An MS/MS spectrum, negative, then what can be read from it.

spec = Spectrum(id="F1", pepmass=202.0723, charge="1-", mz=np.array([130.0874]), int=np.array([100.0]), assignment=["C6H12NO2- (C2O3 lost)"])
Result: Ion C8H12NO5-, likely [M-H]- of C8H13NO5; structure open. Likely class: Carboxylic acids and derivatives. Retention 209 s. Energy setting: 30.
Chance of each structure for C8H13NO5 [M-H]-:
  4-methyl-2-(oxaloamino)pentanoic acid, CC(C)CC(NC(=O)C(=O)O)C(=O)O (0.08)
  CCC(C)C(NC(=O)C(=O)O)C(=O)O (in silico) (0.04)
  none of these (0.88)

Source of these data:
Source: Lacticaseibacillus casei
Mass spectrometer: Thermo Orbitrap Exploris 120
Preparation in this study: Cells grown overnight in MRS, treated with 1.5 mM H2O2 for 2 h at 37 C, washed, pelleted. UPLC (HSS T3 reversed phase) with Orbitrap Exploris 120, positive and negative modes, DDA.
Medium: MRS
Treatment: hydrogen peroxide oxidative stress
Material: bacterial cells
Method: negative ion mode, reversed phase
Dose: 1.5 mM
Genotype: evolved strain
Time: 2 hours
Title: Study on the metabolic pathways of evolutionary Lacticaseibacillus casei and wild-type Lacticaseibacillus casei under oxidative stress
